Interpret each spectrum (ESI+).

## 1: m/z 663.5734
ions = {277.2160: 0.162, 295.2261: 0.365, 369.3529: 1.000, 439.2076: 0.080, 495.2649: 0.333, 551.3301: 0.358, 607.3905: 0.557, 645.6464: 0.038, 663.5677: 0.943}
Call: Ion C45H75O3+, likely [M+H]+ of C45H74O3; structure open. (p = 0.98). It comes off at 564 s.
Annotated peaks: m/z 277.2160 C18H29O2+; m/z 295.2261 C18H31O3+; m/z 369.3529 C27H45+; m/z 663.5677 precursor

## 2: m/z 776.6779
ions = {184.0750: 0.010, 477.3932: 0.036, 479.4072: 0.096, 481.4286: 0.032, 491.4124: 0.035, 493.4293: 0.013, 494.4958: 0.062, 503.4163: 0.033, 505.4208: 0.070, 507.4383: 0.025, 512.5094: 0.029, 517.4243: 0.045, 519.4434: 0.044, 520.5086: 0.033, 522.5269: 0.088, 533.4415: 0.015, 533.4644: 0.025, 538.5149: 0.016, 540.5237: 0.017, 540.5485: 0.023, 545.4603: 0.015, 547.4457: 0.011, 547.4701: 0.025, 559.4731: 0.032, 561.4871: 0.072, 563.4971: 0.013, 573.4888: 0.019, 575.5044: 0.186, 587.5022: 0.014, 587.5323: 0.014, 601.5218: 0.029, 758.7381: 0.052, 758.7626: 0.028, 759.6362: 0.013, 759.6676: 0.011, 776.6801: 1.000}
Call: Ion formula C48H90NO6+; adduct and structure open. (p = 0.96). It comes off at 567 s.
Annotated peaks: m/z 184.0750 C12H10NO+; m/z 477.3932 C30H53O4+; m/z 479.4072 C30H55O4+; m/z 494.4958 C32H64NO2+; m/z 507.4383 C32H59O4+; m/z 517.4243 C33H57O4+; m/z 519.4434 C33H59O4+; m/z 520.5086 C34H66NO2+; m/z 522.5269 C34H68NO2+; m/z 540.5485 C38H70N+; m/z 547.4701 C35H63O4+; m/z 559.4731 C36H63O4+; m/z 561.4871 C36H65O4+; m/z 573.4888 C37H65O4+; m/z 575.5044 C37H67O4+; m/z 587.5022 C38H67O4+ (loss of C10H23NO2); m/z 601.5218 C39H69O4+ (loss of C9H21NO2); m/z 776.6801 precursor

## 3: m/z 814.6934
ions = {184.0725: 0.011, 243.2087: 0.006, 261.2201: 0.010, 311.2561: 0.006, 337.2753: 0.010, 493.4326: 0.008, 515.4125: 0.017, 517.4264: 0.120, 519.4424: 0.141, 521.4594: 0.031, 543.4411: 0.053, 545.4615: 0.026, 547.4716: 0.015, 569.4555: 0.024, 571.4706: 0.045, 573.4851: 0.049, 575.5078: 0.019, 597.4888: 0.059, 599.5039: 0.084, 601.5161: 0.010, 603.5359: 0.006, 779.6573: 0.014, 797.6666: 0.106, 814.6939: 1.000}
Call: Ion formula C51H92NO6+; adduct and structure open. Class: Glycerolipids. (p = 0.97). It comes off at 567 s.
Annotated peaks: m/z 261.2201 C18H29O+; m/z 311.2561 C19H35O3+; m/z 337.2753 C21H37O3+; m/z 517.4264 C33H57O4+; m/z 519.4424 C33H59O4+; m/z 521.4594 C36H59NO+•; m/z 543.4411 C35H59O4+; m/z 547.4716 C35H63O4+; m/z 569.4555 C37H61O4+; m/z 571.4706 C37H63O4+; m/z 573.4851 C37H65O4+; m/z 597.4888 C39H65O4+; m/z 599.5039 C39H67O4+; m/z 601.5161 C39H69O4+; m/z 603.5359 C39H71O4+; m/z 779.6573 C51H87O5+ (loss of H2O + NH3); m/z 797.6666 C51H89O6+ (loss of NH3); m/z 814.6939 precursor

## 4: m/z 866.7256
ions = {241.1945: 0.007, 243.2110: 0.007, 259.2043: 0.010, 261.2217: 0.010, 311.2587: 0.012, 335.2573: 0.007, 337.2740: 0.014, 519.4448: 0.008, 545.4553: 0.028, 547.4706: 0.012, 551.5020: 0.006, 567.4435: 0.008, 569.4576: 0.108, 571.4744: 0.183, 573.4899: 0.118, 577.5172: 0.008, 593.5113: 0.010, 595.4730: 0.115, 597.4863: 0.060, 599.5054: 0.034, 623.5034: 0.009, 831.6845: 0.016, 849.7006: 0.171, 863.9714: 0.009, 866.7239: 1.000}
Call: Ion formula C55H96NO6+; adduct and structure open. Class: Glycerolipids. (p = 0.99). It comes off at 575 s.
Annotated peaks: m/z 259.2043 C18H27O+; m/z 261.2217 C18H29O+; m/z 311.2587 C19H35O3+; m/z 337.2740 C21H37O3+; m/z 545.4553 C35H61O4+; m/z 547.4706 C35H63O4+; m/z 567.4435 C37H59O4+; m/z 569.4576 C37H61O4+; m/z 571.4744 C37H63O4+; m/z 577.5172 C37H69O4+; m/z 593.5113 C37H69O5+; m/z 595.4730 C39H63O4+; m/z 597.4863 C39H65O4+; m/z 599.5054 C39H67O4+; m/z 623.5034 C41H67O4+; m/z 831.6845 C55H91O5+ (loss of H2O + NH3); m/z 849.7006 C55H93O6+ (loss of NH3); m/z 866.7239 precursor

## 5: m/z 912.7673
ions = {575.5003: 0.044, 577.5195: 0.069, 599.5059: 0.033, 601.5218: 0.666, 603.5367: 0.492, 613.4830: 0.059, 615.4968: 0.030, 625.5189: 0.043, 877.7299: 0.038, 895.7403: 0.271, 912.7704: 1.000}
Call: Ion formula C57H102NO7+; adduct and structure open. (p = 0.99). It comes off at 588 s.
Annotated peaks: m/z 575.5003 C37H67O4+; m/z 577.5195 C37H69O4+; m/z 599.5059 C39H67O4+; m/z 601.5218 C39H69O4+; m/z 613.4830 C39H65O5+; m/z 615.4968 C39H67O5+; m/z 625.5189 C41H69O4+; m/z 877.7299 C57H97O6+ (loss of H2O + NH3); m/z 895.7403 C57H99O7+ (loss of NH3); m/z 912.7704 precursor

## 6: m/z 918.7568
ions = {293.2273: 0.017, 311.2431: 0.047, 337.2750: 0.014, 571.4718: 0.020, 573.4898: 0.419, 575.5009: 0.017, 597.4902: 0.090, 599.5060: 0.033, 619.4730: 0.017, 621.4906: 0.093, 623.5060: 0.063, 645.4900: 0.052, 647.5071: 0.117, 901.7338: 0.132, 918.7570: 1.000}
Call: Ion formula C59H100NO6+; adduct and structure open. Class: Glycerolipids. (p = 0.99). It comes off at 591 s.
Annotated peaks: m/z 293.2273 C22H29+; m/z 571.4718 C37H63O4+; m/z 621.4906 C41H65O4+; m/z 623.5060 C41H67O4+; m/z 645.4900 C43H65O4+; m/z 918.7570 precursor

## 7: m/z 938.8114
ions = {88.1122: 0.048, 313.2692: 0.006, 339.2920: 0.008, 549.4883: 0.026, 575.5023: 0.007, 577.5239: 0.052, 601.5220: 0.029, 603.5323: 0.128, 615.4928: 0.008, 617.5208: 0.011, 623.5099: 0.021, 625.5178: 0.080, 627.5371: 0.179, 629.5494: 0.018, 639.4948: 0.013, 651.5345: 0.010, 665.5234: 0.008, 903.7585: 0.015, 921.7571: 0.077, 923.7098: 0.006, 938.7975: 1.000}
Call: Ion formula C60H108NO6+; adduct and structure open. (p = 0.98). It comes off at 592 s.
Annotated peaks: m/z 549.4883 C35H65O4+; m/z 575.5023 C37H67O4+; m/z 577.5239 C40H67NO+•; m/z 601.5220 C39H69O4+; m/z 603.5323 C39H71O4+; m/z 623.5099 C37H69NO6+•; m/z 625.5178 C41H69O4+; m/z 627.5371 C41H71O4+; m/z 629.5494 C41H73O4+; m/z 639.4948 C41H67O5+; m/z 651.5345 C43H71O4+

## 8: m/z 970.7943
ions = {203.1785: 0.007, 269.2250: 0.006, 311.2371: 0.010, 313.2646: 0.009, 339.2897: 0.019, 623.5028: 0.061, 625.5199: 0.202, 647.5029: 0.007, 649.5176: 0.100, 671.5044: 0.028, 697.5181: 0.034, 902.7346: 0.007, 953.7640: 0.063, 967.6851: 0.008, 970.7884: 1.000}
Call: Tentative composition C63H104NO6+. It comes off at 601 s.
Annotated peaks: m/z 311.2371 C22H31O+; m/z 339.2897 C21H39O3+; m/z 623.5028 C41H67O4+; m/z 625.5199 C41H69O4+; m/z 649.5176 C43H69O4+; m/z 671.5044 C45H67O4+; m/z 697.5181 C47H69O4+; m/z 953.7640 C63H101O6+ (loss of NH3); m/z 970.7884 precursor

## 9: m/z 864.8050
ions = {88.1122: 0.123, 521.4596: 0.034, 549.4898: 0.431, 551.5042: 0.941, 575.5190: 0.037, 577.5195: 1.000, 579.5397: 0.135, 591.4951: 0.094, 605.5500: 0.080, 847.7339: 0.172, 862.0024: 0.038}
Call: Ion formula C54H106NO6+; adduct and structure open. (p = 0.98). It comes off at 606 s.
Annotated peaks: m/z 549.4898 C35H65O4+; m/z 551.5042 C35H67O4+; m/z 577.5195 C37H69O4+; m/z 605.5500 C39H73O4+

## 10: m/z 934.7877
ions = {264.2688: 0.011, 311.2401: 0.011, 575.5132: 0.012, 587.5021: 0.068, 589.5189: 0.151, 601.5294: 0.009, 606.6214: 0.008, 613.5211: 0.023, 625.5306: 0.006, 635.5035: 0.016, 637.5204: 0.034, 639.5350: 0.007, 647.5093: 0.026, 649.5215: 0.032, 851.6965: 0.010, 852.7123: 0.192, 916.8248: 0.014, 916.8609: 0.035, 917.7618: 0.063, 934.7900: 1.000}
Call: Ion formula C60H104NO6+; adduct and structure open. Class: Glycerolipids. (p = 0.99). It comes off at 607 s.
Annotated peaks: m/z 264.2688 C18H34N+; m/z 587.5021 C38H67O4+; m/z 589.5189 C38H69O4+; m/z 606.6214 C40H80NO2+; m/z 635.5035 C42H67O4+; m/z 637.5204 C42H69O4+; m/z 647.5093 C39H69NO6+•; m/z 649.5215 C43H69O4+; m/z 852.7123 C54H94NO6+ (loss of C6H10); m/z 917.7618 C60H101O6+ (loss of NH3); m/z 934.7900 precursor

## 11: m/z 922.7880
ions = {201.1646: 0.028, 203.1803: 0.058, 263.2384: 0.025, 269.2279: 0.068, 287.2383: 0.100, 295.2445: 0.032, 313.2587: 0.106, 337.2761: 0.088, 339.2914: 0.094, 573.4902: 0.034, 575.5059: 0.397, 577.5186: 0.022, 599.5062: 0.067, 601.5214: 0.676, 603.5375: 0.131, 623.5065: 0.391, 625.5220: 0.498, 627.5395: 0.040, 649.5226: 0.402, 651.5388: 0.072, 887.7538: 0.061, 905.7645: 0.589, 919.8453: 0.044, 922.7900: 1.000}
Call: Ion formula C59H104NO6+; adduct and structure open. (p = 1.00). It comes off at 609 s.
Annotated peaks: m/z 201.1646 C15H21+; m/z 203.1803 C15H23+; m/z 287.2383 C20H31O+; m/z 337.2761 C24H35N+•; m/z 339.2914 C24H37N+•; m/z 599.5062 C39H67O4+; m/z 623.5065 C41H67O4+; m/z 625.5220 C41H69O4+; m/z 649.5226 C43H69O4+; m/z 922.7900 precursor

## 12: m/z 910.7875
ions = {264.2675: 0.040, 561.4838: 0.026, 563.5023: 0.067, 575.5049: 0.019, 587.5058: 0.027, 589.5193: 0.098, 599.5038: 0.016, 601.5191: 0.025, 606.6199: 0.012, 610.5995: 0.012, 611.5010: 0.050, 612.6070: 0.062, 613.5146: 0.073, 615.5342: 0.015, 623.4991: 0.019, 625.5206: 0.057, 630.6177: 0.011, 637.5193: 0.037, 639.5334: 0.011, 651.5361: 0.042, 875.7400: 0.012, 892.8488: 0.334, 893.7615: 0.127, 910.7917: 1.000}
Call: Level 3: TG 55:6 | C58H100O6 | [M+NH4]+. Only the total of carbons and double bonds is known. It comes off at 611 s.
Annotated peaks: m/z 264.2675 C18H34N+; m/z 563.5023 C36H67O4+; m/z 575.5049 C37H67O4+; m/z 587.5058 C38H67O4+; m/z 589.5193 C38H69O4+; m/z 599.5038 C39H67O4+; m/z 601.5191 C39H69O4+; m/z 611.5010 C40H67O4+; m/z 612.6070 C42H78NO+; m/z 615.5342 C40H71O4+; m/z 625.5206 C41H69O4+; m/z 637.5193 C42H69O4+; m/z 651.5361 C43H71O4+; m/z 893.7615 C58H101O6+ (loss of NH3); m/z 910.7917 precursor

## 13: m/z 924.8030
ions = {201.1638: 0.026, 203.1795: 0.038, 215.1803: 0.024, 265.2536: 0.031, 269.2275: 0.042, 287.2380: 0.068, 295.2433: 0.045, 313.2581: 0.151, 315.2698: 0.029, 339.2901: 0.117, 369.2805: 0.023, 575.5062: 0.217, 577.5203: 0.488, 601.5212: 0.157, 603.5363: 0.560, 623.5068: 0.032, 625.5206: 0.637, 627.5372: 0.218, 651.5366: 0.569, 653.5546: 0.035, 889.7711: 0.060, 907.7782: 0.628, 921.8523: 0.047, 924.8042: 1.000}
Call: Ion formula C59H106NO6+; adduct and structure open. (p = 1.00). It comes off at 619 s.
Annotated peaks: m/z 201.1638 C15H21+; m/z 203.1795 C15H23+; m/z 265.2536 C18H33O+; m/z 269.2275 C20H29+; m/z 287.2380 C20H31O+; m/z 295.2433 C22H31+; m/z 315.2698 C22H35O+; m/z 339.2901 C21H39O3+; m/z 577.5203 C37H69O4+; m/z 601.5212 C39H69O4+; m/z 603.5363 C39H71O4+; m/z 623.5068 C41H67O4+; m/z 625.5206 C41H69O4+; m/z 627.5372 C41H71O4+; m/z 651.5366 C43H71O4+; m/z 907.7782 C59H103O6+ (loss of NH3); m/z 924.8042 precursor

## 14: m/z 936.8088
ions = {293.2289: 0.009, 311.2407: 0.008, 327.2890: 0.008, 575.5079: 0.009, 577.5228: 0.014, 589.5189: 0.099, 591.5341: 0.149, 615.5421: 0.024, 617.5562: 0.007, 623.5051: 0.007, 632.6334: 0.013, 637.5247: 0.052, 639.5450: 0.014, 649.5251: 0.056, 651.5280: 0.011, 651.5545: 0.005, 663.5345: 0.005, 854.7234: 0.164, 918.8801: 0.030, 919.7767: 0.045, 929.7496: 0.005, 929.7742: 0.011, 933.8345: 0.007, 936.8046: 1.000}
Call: Ion formula C60H106NO6+; adduct and structure open. Class: Glycerolipids. (p = 0.99). It comes off at 619 s.
Annotated peaks: m/z 327.2890 C20H39O3+; m/z 589.5189 C38H69O4+; m/z 591.5341 C38H71O4+; m/z 623.5051 C41H67O4+; m/z 632.6334 C42H82NO2+; m/z 637.5247 C38H71NO6+•; m/z 649.5251 C39H71NO6+•; m/z 854.7234 C54H96NO6+ (loss of C6H10); m/z 919.7767 C60H103O6+ (loss of NH3); m/z 936.8046 precursor

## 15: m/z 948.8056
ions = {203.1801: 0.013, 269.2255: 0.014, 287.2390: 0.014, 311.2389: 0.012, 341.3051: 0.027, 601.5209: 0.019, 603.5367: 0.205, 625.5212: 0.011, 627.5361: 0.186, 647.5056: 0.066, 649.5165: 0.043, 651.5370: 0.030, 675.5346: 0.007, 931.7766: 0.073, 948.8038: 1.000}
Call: Ion formula C61H106NO6+; adduct and structure open. (p = 1.00). It comes off at 619 s.
Annotated peaks: m/z 203.1801 C15H23+; m/z 269.2255 C20H29+; m/z 341.3051 C21H41O3+; m/z 601.5209 C39H69O4+; m/z 625.5212 C41H69O4+; m/z 627.5361 C41H71O4+; m/z 647.5056 C43H67O4+; m/z 649.5165 C43H69O4+; m/z 651.5370 C43H71O4+; m/z 931.7766 C61H103O6+ (loss of NH3); m/z 948.8038 precursor

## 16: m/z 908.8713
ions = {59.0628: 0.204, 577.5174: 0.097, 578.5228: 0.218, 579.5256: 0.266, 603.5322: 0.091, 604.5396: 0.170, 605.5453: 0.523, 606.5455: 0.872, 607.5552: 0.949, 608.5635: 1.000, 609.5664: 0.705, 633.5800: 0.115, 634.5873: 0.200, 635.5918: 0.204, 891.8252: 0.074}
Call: Ion formula C57H114NO6+; adduct and structure open. Class: Glycerolipids. (p = 1.00). It comes off at 650 s.
Annotated peaks: m/z 608.5635 C38H74NO4+

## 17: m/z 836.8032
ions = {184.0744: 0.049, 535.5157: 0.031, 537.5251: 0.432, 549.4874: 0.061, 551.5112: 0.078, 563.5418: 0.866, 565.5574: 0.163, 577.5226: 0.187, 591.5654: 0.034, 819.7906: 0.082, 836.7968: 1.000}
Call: [M+NH4]+ of TG O-50:1, C53H102O5; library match, given at the level the spectrum supports. Only the total of carbons and double bonds is known. It comes off at 658 s.
Annotated peaks: m/z 537.5251 C35H69O3+; m/z 563.5418 C37H71O3+; m/z 565.5574 C37H73O3+; m/z 836.7968 precursor

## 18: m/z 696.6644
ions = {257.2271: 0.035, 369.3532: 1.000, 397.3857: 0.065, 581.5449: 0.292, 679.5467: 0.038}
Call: Fragments are those of a cholesteryl ester. Mass fits CE 20:1, C47H82O2, as [M+NH4]+. It comes off at 672 s.
Annotated peaks: m/z 369.3532 C27H45+

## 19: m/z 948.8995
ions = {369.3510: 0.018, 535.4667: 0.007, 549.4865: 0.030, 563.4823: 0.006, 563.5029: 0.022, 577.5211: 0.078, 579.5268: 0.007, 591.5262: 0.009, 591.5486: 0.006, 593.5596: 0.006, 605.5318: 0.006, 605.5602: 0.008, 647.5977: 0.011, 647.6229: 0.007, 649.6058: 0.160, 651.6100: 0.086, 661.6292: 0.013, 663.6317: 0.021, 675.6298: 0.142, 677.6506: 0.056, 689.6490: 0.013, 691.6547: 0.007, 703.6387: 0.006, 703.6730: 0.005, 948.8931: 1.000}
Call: Level 3: TG 57:1 | C60H114O6 | [M+NH4]+. It comes off at 684 s.
Annotated peaks: m/z 369.3510 C27H45+; m/z 549.4865 C35H65O4+; m/z 563.5029 C36H67O4+; m/z 577.5211 C37H69O4+; m/z 647.5977 C42H79O4+; m/z 663.6317 C43H83O4+; m/z 675.6298 C44H83O4+; m/z 948.8931 precursor

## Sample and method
Organism: Homo sapiens
Clinical group: Pre-diabetic
Neuropathy: no neuropathy
Method: reversed-phase LC-MS QTOF positive mode
Material: plasma
Dataset: Metabolomics Workbench ST000744 - GNPS - Metabolomics of intensive weight management clinic (IWMC) weight loss
Repository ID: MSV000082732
